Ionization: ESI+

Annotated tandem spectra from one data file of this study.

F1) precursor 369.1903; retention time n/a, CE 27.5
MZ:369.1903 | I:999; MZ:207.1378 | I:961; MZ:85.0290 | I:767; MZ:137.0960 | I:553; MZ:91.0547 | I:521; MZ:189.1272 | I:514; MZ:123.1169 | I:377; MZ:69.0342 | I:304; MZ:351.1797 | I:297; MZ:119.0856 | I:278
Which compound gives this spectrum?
Composition C19H29O7+; not identified further.
Assigned peaks: 69.0342 C4H5O+ | 85.0290 C4H5O2+ | 91.0547 C7H7+ | 119.0856 C9H11+ | 123.1169 C9H15+ | 137.0960 C9H13O+ | 189.1272 C13H17O+ (C6H12O6 lost) | 207.1378 C13H19O2+ (C6H10O5 lost) | 351.1797 C19H27O6+ (H2O lost) | 369.1903 precursor

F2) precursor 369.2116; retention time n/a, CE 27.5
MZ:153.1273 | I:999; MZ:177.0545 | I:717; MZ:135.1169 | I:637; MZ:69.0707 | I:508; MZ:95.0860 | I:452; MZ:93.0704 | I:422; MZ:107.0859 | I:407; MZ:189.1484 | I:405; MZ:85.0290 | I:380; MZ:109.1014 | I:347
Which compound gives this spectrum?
Ion C16H33O9+, likely [M+H]+ of C16H32O9; structure open.
Assigned peaks: 69.0707 C5H9+ | 85.0290 C4H5O2+ | 93.0704 C7H9+ | 95.0860 C7H11+ | 107.0859 C8H11+ | 109.1014 C8H13+ | 135.1169 C10H15+ | 153.1273 C10H17O+ | 177.0545 C10H9O3+ (C6H24O6 lost) | 189.1484 C10H21O3+ (C6H12O6 lost)

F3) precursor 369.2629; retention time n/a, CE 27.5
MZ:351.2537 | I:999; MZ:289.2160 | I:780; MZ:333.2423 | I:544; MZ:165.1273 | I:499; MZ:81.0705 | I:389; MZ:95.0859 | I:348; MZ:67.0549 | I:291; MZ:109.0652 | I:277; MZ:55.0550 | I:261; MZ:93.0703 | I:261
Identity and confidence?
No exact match. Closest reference: FA 18:2;O3 ([M+H-H2O]+ 311.2217), shifted by +58.0419 (+C3H6O). Ion formula C21H37O5+. The scaffold is a hypothesis.
Assigned peaks: 55.0550 C4H7+ | 67.0549 C5H7+ | 81.0705 C6H9+ | 93.0703 C7H9+ | 95.0859 C7H11+ | 109.0652 C7H9O+ | 165.1273 C11H17O+ | 333.2423 C21H33O3+ (2 H2O lost) | 351.2537 C21H35O4+ (H2O lost)

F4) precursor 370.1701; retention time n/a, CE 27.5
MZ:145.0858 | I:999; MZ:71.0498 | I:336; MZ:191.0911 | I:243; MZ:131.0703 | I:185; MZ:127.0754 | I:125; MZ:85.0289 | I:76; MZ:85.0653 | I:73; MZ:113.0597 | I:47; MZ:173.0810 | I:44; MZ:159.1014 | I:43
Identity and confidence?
Ion C14H28NO10+, likely [M+NH4]+ of C14H24O10; structure open. Class: Fatty Acyls.
Assigned peaks: 71.0498 C4H7O+ | 85.0289 C4H5O2+ | 85.0653 C5H9O+ | 113.0597 C6H9O2+ | 127.0754 C7H11O2+ | 131.0703 C6H11O3+ | 145.0858 C7H13O3+ | 159.1014 C8H15O3+ | 173.0810 C8H13O4+ (C6H15NO6 lost) | 191.0911 C8H15O5+ (C6H13NO5 lost)

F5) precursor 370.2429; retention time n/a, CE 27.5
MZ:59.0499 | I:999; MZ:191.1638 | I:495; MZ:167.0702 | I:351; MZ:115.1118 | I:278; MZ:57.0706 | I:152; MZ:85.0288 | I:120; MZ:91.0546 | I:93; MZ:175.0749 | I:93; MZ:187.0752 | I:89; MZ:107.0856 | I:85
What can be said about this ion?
Ion C16H36NO8+, likely [M+NH4]+ of C16H32O8; structure open. Class: Organooxygen compounds.
Assigned peaks: 57.0706 C4H9+ | 59.0499 C3H7O+ | 85.0288 C4H5O2+ | 91.0546 C7H7+ | 107.0856 C8H11+ | 115.1118 C7H15O+ | 167.0702 C9H11O3+ | 175.0749 C11H11O2+ (C5H25NO6 lost) | 187.0752 C12H11O2+ (C4H25NO6 lost) | 191.1638 C10H23O3+ (C6H13NO5 lost)

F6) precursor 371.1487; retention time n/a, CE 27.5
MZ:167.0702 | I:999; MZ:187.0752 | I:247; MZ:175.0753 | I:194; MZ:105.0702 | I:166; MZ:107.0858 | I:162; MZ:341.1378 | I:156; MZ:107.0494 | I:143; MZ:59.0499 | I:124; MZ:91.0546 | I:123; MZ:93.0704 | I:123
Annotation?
Composition C21H23O6+; not identified further.
Assigned peaks: 59.0499 C3H7O+ | 91.0546 C7H7+ | 93.0704 C7H9+ | 105.0702 C8H9+ | 107.0494 C7H7O+ | 107.0858 C8H11+ | 167.0702 C9H11O3+ | 175.0753 C11H11O2+ (C10H12O4 lost) | 187.0752 C12H11O2+ (C9H12O4 lost) | 341.1378 C20H21O5+ (CH2O lost)

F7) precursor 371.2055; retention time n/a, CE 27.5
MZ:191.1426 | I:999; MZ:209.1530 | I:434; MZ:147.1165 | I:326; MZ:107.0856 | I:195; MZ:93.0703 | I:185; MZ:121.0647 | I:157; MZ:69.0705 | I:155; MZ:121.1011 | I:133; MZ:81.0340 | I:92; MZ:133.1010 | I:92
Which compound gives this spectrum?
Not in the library, but it fragments like 2-Cyclohexen-1-one, 3-[3-(beta-D-glucopyranosyloxy)butyl]-2,4,4-trimethyl- (CC(CC=C1C(C)C(=O)CCC1(C)C)OC1OC(CO)C(O)C(O)C1O) offset by -2.0157 = -H2. That gives C19H30O7 ([M+H]+). The link is tentative.
Assigned peaks: 81.0340 C5H5O+ | 93.0703 C7H9+ | 107.0856 C8H11+ | 121.0647 C8H9O+ | 121.1011 C9H13+ | 133.1010 C10H13+ | 147.1165 C11H15+ | 191.1426 C13H19O+ (C6H12O6 lost) | 209.1530 C13H21O2+ (C6H10O5 lost)

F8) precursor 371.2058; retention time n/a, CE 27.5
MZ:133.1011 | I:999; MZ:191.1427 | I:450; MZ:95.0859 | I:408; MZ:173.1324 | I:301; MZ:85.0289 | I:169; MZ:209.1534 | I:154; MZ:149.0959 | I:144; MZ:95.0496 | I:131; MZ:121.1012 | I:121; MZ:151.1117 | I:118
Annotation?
Ion C19H31O7+, likely [M+H]+ of C19H30O7; structure open. Class: Prenol lipids.
Assigned peaks: 85.0289 C4H5O2+ | 95.0496 C6H7O+ | 95.0859 C7H11+ | 121.1012 C9H13+ | 133.1011 C10H13+ | 149.0959 C10H13O+ | 151.1117 C10H15O+ | 173.1324 C13H17+ (C6H14O7 lost) | 191.1427 C13H19O+ (C6H12O6 lost) | 209.1534 C13H21O2+ (C6H10O5 lost)

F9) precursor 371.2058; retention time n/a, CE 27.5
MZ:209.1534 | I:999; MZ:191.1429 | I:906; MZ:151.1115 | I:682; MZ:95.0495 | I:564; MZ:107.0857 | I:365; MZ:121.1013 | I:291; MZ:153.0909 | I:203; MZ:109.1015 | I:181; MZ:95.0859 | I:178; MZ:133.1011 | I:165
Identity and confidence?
Level 3: related to the [M+H]+ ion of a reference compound, CC(=O)CCC1=C(C)C(OC2OC(CO)C(O)C(O)C2O)C(O)CC1(C)C, with -H2O (-18.0106 Da). That gives C19H31O7+. The formula is firmer than the structure.
Assigned peaks: 95.0859 C7H11+ | 107.0857 C8H11+ | 109.1015 C8H13+ | 121.1013 C9H13+ | 133.1011 C10H13+ | 151.1115 C10H15O+ | 153.0909 C9H13O2+ | 191.1429 C13H19O+ (C6H12O6 lost) | 209.1534 C13H21O2+ (C6H10O5 lost)

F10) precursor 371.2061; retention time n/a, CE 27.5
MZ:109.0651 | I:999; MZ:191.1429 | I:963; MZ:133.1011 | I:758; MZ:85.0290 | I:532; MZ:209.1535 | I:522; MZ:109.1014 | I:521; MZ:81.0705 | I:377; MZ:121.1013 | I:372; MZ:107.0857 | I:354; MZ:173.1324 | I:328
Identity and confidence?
Level 3: related to the [M+H]+ ion of 3,5,5-Trimethyl-4-[3-(beta-D-glucopyranosyloxy)butyl]-2-cyclohexene-1-one, CC1=CC(=O)CC(C)(C)C1CCC(C)OC1OC(CO)C(O)C(O)C1O, with -H2 (-2.0157 Da). Ion C19H31O7+, neutral C19H30O7. The scaffold is a hypothesis.
Assigned peaks: 81.0705 C6H9+ | 85.0290 C4H5O2+ | 107.0857 C8H11+ | 109.0651 C7H9O+ | 109.1014 C8H13+ | 121.1013 C9H13+ | 133.1011 C10H13+ | 173.1324 C13H17+ (C6H14O7 lost) | 191.1429 C13H19O+ (C6H12O6 lost) | 209.1535 C13H21O2+ (C6H10O5 lost)

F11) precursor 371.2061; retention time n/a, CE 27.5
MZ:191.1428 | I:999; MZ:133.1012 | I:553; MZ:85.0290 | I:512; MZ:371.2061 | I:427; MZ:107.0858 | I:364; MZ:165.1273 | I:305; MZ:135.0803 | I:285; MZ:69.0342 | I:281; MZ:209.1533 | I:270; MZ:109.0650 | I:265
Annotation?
Composition C19H31O7+; not identified further.
Assigned peaks: 69.0342 C4H5O+ | 85.0290 C4H5O2+ | 107.0858 C8H11+ | 109.0650 C7H9O+ | 133.1012 C10H13+ | 135.0803 C9H11O+ | 165.1273 C11H17O+ | 191.1428 C13H19O+ (C6H12O6 lost) | 209.1533 C13H21O2+ (C6H10O5 lost) | 371.2061 precursor

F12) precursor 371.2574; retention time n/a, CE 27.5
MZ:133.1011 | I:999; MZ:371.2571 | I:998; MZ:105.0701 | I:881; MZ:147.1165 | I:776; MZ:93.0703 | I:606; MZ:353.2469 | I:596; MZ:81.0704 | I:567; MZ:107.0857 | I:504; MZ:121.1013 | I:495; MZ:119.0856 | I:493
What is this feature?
Level 3: related to the [M+H-H2O]+ ion of 9-acetyl-17-hydroxy-10,14-dimethyl-20-oxahexacyclo[11.9.0.0<2,10>.0<4,9>.0<14, 19>.0<19,21>]docosane, CC(=O)C12CCCCC1CC1C3CC4OC45CC(O)CCC5(C)C3CCC12C, with +O -CH2 (+1.9793 Da). Ion formula C24H35O3+. The link is tentative.
Assigned peaks: 81.0704 C6H9+ | 93.0703 C7H9+ | 105.0701 C8H9+ | 107.0857 C8H11+ | 119.0856 C9H11+ | 121.1013 C9H13+ | 133.1011 C10H13+ | 147.1165 C11H15+ | 353.2469 C24H33O2+ (H2O lost) | 371.2571 precursor

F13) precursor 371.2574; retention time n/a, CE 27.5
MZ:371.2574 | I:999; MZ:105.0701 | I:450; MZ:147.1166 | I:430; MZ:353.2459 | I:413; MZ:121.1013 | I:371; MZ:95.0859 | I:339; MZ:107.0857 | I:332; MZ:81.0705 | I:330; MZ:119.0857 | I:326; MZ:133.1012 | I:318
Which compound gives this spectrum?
Composition C24H35O3+; not identified further.
Assigned peaks: 81.0705 C6H9+ | 95.0859 C7H11+ | 105.0701 C8H9+ | 107.0857 C8H11+ | 119.0857 C9H11+ | 121.1013 C9H13+ | 133.1012 C10H13+ | 147.1166 C11H15+ | 371.2574 precursor

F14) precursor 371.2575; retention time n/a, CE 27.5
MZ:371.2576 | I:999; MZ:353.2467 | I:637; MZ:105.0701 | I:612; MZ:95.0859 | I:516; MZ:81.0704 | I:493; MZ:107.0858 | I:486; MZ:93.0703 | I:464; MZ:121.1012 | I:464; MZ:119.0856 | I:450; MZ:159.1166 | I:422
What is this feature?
Composition C24H35O3+; not identified further.
Assigned peaks: 81.0704 C6H9+ | 93.0703 C7H9+ | 95.0859 C7H11+ | 105.0701 C8H9+ | 107.0858 C8H11+ | 119.0856 C9H11+ | 121.1012 C9H13+ | 159.1166 C12H15+ | 353.2467 C24H33O2+ (H2O lost) | 371.2576 precursor

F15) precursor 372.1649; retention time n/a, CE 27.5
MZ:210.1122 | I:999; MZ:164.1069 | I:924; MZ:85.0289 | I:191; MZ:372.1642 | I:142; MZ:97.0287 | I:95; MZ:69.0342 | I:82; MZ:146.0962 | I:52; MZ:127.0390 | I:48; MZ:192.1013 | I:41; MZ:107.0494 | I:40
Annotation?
Ion C17H26NO8+, likely [M+H]+ of C17H25NO8; structure open. Class: Carboxylic acids and derivatives.
Ranked candidates for C17H25NO8 [M+H]+: O=C(O)C(Cc1ccccc1)NCCOC1OC(CO)C(O)C(O)C1O (in silico) 0.21 | none of these 0.79
Assigned peaks: 69.0342 C4H5O+ | 85.0289 C4H5O2+ | 97.0287 C5H5O2+ | 107.0494 C7H7O+ | 127.0390 C6H7O3+ | 146.0962 C10H12N+ | 164.1069 C10H14NO+ | 192.1013 C11H14NO2+ (C6H12O6 lost) | 210.1122 C11H16NO3+ (C6H10O5 lost) | 372.1642 precursor

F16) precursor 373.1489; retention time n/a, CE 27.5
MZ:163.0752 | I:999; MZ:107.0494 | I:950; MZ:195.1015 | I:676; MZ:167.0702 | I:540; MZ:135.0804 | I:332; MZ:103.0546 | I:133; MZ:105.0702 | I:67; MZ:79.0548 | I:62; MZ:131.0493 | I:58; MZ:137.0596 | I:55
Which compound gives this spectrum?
Ion C17H25O9+, likely [M+H]+ of C17H24O9; structure open.
Assigned peaks: 79.0548 C6H7+ | 103.0546 C8H7+ | 105.0702 C8H9+ | 107.0494 C7H7O+ | 131.0493 C9H7O+ | 135.0804 C9H11O+ | 137.0596 C8H9O2+ | 163.0752 C10H11O2+ | 167.0702 C9H11O3+ | 195.1015 C11H15O3+ (C6H10O6 lost)

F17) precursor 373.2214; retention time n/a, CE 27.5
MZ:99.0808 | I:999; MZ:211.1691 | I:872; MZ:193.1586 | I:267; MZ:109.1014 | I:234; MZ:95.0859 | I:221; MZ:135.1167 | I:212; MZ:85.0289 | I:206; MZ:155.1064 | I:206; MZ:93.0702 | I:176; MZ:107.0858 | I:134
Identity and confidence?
Ion C19H33O7+, likely [M+H]+ of C19H32O7; structure open.
Assigned peaks: 85.0289 C4H5O2+ | 93.0702 C7H9+ | 95.0859 C7H11+ | 99.0808 C6H11O+ | 107.0858 C8H11+ | 109.1014 C8H13+ | 135.1167 C10H15+ | 155.1064 C9H15O2+ | 193.1586 C13H21O+ (C6H12O6 lost) | 211.1691 C13H23O2+ (C6H10O5 lost)

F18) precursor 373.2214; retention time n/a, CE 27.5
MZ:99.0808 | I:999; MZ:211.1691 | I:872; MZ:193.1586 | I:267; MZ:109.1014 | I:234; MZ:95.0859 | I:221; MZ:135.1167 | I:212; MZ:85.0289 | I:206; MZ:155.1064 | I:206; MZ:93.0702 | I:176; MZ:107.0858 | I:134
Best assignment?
Ion C19H33O7+, likely [M+H]+ of C19H32O7; structure open.
Assigned peaks: 85.0289 C4H5O2+ | 93.0702 C7H9+ | 95.0859 C7H11+ | 99.0808 C6H11O+ | 107.0858 C8H11+ | 109.1014 C8H13+ | 135.1167 C10H15+ | 155.1064 C9H15O2+ | 193.1586 C13H21O+ (C6H12O6 lost) | 211.1691 C13H23O2+ (C6H10O5 lost)

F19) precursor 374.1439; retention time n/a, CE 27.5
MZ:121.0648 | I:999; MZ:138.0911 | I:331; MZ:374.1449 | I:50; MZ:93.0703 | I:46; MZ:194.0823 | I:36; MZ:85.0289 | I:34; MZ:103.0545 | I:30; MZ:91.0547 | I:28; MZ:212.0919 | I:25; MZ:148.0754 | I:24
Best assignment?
Composition C16H24NO9+; not identified further.
Assigned peaks: 93.0703 C7H9+ | 121.0648 C8H9O+ | 138.0911 C8H12NO+ | 374.1449 precursor

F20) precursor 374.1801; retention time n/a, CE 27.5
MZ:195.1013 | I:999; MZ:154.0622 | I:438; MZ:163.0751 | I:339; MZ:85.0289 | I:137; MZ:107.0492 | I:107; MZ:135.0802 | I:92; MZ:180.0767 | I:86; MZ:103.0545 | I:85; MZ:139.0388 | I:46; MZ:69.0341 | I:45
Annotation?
Ion C17H28NO8+, likely [M+NH4]+ of C17H24O8; structure open. Class: Organooxygen compounds.
Assigned peaks: 69.0341 C4H5O+ | 85.0289 C4H5O2+ | 103.0545 C8H7+ | 107.0492 C7H7O+ | 135.0802 C9H11O+ | 139.0388 C7H7O3+ | 154.0622 C8H10O3+• | 163.0751 C10H11O2+ | 195.1013 C11H15O3+ (C6H13NO5 lost)

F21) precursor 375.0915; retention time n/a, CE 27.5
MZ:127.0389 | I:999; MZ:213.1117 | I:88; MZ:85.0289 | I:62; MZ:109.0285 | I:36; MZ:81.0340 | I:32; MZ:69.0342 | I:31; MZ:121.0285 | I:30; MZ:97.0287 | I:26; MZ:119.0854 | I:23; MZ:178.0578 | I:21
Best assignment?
Composition C15H19O11+; not identified further.
Assigned peaks: 85.0289 C4H5O2+ | 127.0389 C6H7O3+ | 213.1117 C11H17O4+ (C4H2O7 lost)

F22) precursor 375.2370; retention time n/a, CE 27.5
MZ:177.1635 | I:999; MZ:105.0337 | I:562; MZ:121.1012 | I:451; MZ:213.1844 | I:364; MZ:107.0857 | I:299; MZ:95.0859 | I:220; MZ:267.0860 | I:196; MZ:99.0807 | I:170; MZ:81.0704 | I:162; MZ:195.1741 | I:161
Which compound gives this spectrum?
C19H34O7, [M+H]+: Linarionoside B or an isomer (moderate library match). C1C(C)=C(CCC(C)OC2OC(CO)C(O)C(O)C2O)C(C)(C)CC1O. Compound class: Lipids and lipid-like molecules > Fatty Acyls.
Assigned peaks: 81.0704 C6H9+ | 95.0859 C7H11+ | 99.0807 C6H11O+ | 107.0857 C8H11+ | 121.1012 C9H13+ | 177.1635 C13H21+ (C6H14O7 lost) | 195.1741 C13H23O+ (C6H12O6 lost) | 213.1844 C13H25O2+ (C6H10O5 lost)

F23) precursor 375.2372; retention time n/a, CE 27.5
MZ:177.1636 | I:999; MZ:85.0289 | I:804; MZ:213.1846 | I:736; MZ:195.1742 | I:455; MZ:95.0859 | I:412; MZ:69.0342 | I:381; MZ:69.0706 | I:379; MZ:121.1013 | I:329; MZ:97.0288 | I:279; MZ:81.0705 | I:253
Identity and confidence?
Composition C19H35O7+; not identified further.
Assigned peaks: 69.0342 C4H5O+ | 69.0706 C5H9+ | 81.0705 C6H9+ | 85.0289 C4H5O2+ | 95.0859 C7H11+ | 97.0288 C5H5O2+ | 121.1013 C9H13+ | 177.1636 C13H21+ (C6H14O7 lost) | 195.1742 C13H23O+ (C6H12O6 lost) | 213.1846 C13H25O2+ (C6H10O5 lost)

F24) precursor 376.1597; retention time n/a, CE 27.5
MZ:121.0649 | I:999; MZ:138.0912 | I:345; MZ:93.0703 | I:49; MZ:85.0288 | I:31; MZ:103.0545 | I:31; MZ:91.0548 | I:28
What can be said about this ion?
Best ion formula, uncertain: C16H26NO9+.
Assigned peaks: 93.0703 C7H9+ | 121.0649 C8H9O+ | 138.0912 C8H12NO+

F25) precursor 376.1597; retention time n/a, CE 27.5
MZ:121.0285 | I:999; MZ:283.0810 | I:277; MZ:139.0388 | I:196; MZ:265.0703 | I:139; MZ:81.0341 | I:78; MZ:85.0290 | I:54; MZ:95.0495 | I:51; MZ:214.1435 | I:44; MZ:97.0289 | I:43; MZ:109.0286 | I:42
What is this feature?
Ion C16H26NO9+, likely [M+NH4]+ of C16H22O9; structure open. Class: Benzene and substituted derivatives.
Assigned peaks: 81.0341 C5H5O+ | 85.0290 C4H5O2+ | 95.0495 C6H7O+ | 97.0289 C5H5O2+ | 109.0286 C6H5O2+ | 121.0285 C7H5O2+ | 139.0388 C7H7O3+ | 214.1435 C11H20NO3+ (C5H6O6 lost) | 265.0703 C13H13O6+ (C3H13NO3 lost) | 283.0810 C13H15O7+ (C3H11NO2 lost)

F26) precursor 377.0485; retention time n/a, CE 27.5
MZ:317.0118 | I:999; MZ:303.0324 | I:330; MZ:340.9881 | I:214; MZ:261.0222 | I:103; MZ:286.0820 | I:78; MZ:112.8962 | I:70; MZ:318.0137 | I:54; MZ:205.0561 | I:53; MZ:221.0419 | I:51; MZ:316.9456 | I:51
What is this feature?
Unknown.

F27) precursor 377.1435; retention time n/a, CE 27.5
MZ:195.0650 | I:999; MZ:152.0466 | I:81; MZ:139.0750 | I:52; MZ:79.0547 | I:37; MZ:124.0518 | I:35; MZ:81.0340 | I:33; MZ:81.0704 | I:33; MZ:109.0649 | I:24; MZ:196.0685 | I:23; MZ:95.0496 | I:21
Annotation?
Best ion formula, uncertain: C16H25O10+.
Assigned peaks: 139.0750 C8H11O2+ | 195.0650 C10H11O4+ (C6H14O6 lost)

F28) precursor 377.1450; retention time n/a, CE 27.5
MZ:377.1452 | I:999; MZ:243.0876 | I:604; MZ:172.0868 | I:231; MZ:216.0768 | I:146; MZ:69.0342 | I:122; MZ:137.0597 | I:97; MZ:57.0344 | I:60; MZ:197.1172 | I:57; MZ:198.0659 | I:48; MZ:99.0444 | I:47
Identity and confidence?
C17H20N4O6, seen as [M+H]+. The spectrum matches Riboflavin, Cc1cc2nc3c(=O)[nH]c(=O)nc-3n(CC(O)C(O)C(O)CO)c2cc1C (MSI level 2). Compound class: Organoheterocyclic compounds / Pteridines and derivatives.
Assigned peaks: 57.0344 C3H5O+ | 69.0342 C4H5O+ | 99.0444 C5H7O2+ | 172.0868 C10H10N3+ | 198.0659 C11H8N3O+ (C6H13NO5 lost) | 216.0768 C11H10N3O2+ (C6H11NO4 lost) | 243.0876 C12H11N4O2+ (*n1c2nc(=O)[nH]c(=O)c-2nc2cc(C)c(C)cc21) | 377.1452 precursor

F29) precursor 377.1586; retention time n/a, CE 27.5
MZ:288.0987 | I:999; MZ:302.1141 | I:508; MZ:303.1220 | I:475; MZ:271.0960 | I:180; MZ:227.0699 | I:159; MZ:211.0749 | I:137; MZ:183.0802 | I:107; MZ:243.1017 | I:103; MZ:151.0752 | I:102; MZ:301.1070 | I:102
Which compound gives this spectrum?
Ion C20H25O7+, likely [M+H]+ of C20H24O7; structure open. Class: Stilbenes.
Assigned peaks: 151.0752 C9H11O2+ | 183.0802 C13H11O+ (C7H14O6 lost) | 211.0749 C14H11O2+ (C6H14O5 lost) | 227.0699 C14H11O3+ (C6H14O4 lost) | 243.1017 C15H15O3+ (C5H10O4 lost) | 271.0960 C16H15O4+ (C4H10O3 lost) | 288.0987 C16H16O5+• | 301.1070 C17H17O5+ (C3H8O2 lost) | 302.1141 C17H18O5+• | 303.1220 C17H19O5+ (C3H6O2 lost)

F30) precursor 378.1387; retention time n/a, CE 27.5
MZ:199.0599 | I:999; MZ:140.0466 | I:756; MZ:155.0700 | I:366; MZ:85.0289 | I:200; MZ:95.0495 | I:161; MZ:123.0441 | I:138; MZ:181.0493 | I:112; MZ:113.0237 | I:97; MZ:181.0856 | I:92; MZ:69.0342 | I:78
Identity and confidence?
[M+NH4]+ of C15H20O10: Glucosyringic acid, COc1cc(C(=O)O)cc(OC)c1OC1OC(CO)C(O)C(O)C1O, or an isomer much like it. Class: Tannins.
Ranked candidates for C15H20O10 [M+NH4]+: Glucosyringic acid, COc1cc(C(=O)O)cc(OC)c1OC1OC(CO)C(O)C(O)C1O 0.39 | Benzoic acid + 1O, 2MeO, O-Hex, COc1cc(C(=O)OC2OC(CO)C(O)C(O)C2O)cc(OC)c1O 0.12 | none of these 0.49
Assigned peaks: 69.0342 C4H5O+ | 85.0289 C4H5O2+ | 95.0495 C6H7O+ | 113.0237 C5H5O3+ | 123.0441 C7H7O2+ | 140.0466 C7H8O3+• | 155.0700 C8H11O3+ | 181.0493 C9H9O4+ (C6H15NO6 lost) | 181.0856 C10H13O3+ (C5H11NO7 lost) | 199.0599 C9H11O5+ (C6H13NO5 lost)

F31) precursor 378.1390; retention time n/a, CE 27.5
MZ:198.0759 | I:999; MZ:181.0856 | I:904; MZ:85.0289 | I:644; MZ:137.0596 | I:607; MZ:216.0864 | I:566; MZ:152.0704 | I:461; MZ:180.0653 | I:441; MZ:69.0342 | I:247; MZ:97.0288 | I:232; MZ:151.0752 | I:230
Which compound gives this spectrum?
Composition C15H24NO10+; not identified further.
Assigned peaks: 69.0342 C4H5O+ | 85.0289 C4H5O2+ | 97.0288 C5H5O2+ | 137.0596 C8H9O2+ | 151.0752 C9H11O2+ | 152.0704 C8H10NO2+ | 180.0653 C9H10NO3+ (C6H14O7 lost) | 181.0856 C10H13O3+ (C5H11NO7 lost) | 198.0759 C9H12NO4+ (C6H12O6 lost) | 216.0864 C9H14NO5+ (C6H10O5 lost)

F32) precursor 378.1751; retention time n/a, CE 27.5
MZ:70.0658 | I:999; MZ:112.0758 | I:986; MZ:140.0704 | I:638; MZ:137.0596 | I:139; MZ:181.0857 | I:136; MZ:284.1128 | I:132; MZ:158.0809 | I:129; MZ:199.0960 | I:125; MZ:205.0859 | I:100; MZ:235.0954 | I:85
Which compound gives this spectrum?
Composition C16H28NO9+; not identified further. Class: Carboxylic acids and derivatives.
Assigned peaks: 70.0658 C4H8N+ | 112.0758 C6H10NO+ | 137.0596 C8H9O2+ | 140.0704 C7H10NO2+ | 158.0809 C7H12NO3+ | 181.0857 C10H13O3+ (C6H15NO6 lost) | 199.0960 C10H15O4+ (C6H13NO5 lost) | 205.0859 C12H13O3+ (C4H15NO6 lost) | 284.1128 C13H18NO6+ (C3H10O3 lost)

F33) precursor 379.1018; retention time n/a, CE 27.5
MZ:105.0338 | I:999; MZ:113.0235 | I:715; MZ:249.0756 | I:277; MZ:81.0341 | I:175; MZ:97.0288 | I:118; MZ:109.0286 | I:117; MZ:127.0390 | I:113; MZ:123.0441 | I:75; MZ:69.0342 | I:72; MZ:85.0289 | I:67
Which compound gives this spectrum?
Ion C18H19O9+, likely [M+H]+ of C18H18O9; structure open. Class: Organooxygen compounds.
Ranked candidates for C18H18O9 [M+H]+: O=C(OCC1OC(Oc2coccc2=O)C(O)C(O)C1O)c1ccccc1 (in silico) 0.12 | none of these 0.88
Assigned peaks: 69.0342 C4H5O+ | 81.0341 C5H5O+ | 85.0289 C4H5O2+ | 97.0288 C5H5O2+ | 105.0338 C7H5O+ | 109.0286 C6H5O2+ | 113.0235 C5H5O3+ | 123.0441 C7H7O2+ | 127.0390 C6H7O3+ | 249.0756 C13H13O5+ (C5H6O4 lost)

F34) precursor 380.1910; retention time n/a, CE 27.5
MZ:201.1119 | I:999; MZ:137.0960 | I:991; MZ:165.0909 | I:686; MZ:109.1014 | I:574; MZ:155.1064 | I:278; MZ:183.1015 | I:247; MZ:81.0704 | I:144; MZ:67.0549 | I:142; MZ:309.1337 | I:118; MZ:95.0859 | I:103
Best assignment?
Ion C16H30NO9+, likely [M+NH4]+ of C16H26O9; structure open.
Assigned peaks: 67.0549 C5H7+ | 81.0704 C6H9+ | 95.0859 C7H11+ | 109.1014 C8H13+ | 137.0960 C9H13O+ | 155.1064 C9H15O2+ | 165.0909 C10H13O2+ | 183.1015 C10H15O3+ (C6H15NO6 lost) | 201.1119 C10H17O4+ (C6H13NO5 lost) | 309.1337 C16H21O6+ (H9NO3 lost)

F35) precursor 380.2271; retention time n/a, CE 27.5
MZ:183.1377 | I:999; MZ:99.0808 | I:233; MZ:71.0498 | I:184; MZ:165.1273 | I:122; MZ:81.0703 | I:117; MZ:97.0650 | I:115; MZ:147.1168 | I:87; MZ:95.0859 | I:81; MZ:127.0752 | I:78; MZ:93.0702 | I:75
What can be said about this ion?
Ion C17H34NO8+, likely [M+NH4]+ of C17H30O8; structure open.
Assigned peaks: 71.0498 C4H7O+ | 81.0703 C6H9+ | 93.0702 C7H9+ | 95.0859 C7H11+ | 97.0650 C6H9O+ | 99.0808 C6H11O+ | 127.0752 C7H11O2+ | 147.1168 C11H15+ | 165.1273 C11H17O+ | 183.1377 C11H19O2+ (C6H15NO6 lost)

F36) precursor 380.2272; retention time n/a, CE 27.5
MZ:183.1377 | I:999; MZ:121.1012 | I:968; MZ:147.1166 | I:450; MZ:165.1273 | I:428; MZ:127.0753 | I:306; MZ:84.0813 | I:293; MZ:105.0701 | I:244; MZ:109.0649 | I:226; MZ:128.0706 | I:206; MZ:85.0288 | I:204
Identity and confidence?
Composition C17H34NO8+; not identified further.
Assigned peaks: 85.0288 C4H5O2+ | 105.0701 C8H9+ | 109.0649 C7H9O+ | 121.1012 C9H13+ | 127.0753 C7H11O2+ | 147.1166 C11H15+ | 165.1273 C11H17O+ | 183.1377 C11H19O2+ (C6H15NO6 lost)

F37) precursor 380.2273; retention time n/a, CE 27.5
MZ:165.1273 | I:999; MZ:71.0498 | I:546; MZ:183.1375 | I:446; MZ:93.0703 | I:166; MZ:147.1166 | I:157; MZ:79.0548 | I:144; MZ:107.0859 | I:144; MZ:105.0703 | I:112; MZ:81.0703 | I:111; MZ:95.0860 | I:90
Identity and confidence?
Level 3: related to the [M+NH4]+ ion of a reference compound, CC(=O)CCC1=C(C)C(OC2OC(CO)C(O)C(O)C2O)C(O)CC1(C)C, with -C2H2 (-26.0157 Da). Likely C17H30O8, observed as [M+NH4]+. The link is tentative.
Assigned peaks: 71.0498 C4H7O+ | 79.0548 C6H7+ | 81.0703 C6H9+ | 93.0703 C7H9+ | 95.0860 C7H11+ | 105.0703 C8H9+ | 107.0859 C8H11+ | 147.1166 C11H15+ | 165.1273 C11H17O+ | 183.1375 C11H19O2+ (C6H15NO6 lost)

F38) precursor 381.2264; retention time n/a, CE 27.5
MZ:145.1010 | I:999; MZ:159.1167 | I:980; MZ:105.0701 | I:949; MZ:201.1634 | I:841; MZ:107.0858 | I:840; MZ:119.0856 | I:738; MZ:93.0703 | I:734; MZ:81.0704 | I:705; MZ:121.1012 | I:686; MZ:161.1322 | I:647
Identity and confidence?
Composition C21H33O6+; not identified further.
Assigned peaks: 81.0704 C6H9+ | 93.0703 C7H9+ | 105.0701 C8H9+ | 107.0858 C8H11+ | 119.0856 C9H11+ | 121.1012 C9H13+ | 145.1010 C11H13+ | 159.1167 C12H15+ | 161.1322 C12H17+ | 201.1634 C15H21+ (C6H12O6 lost)
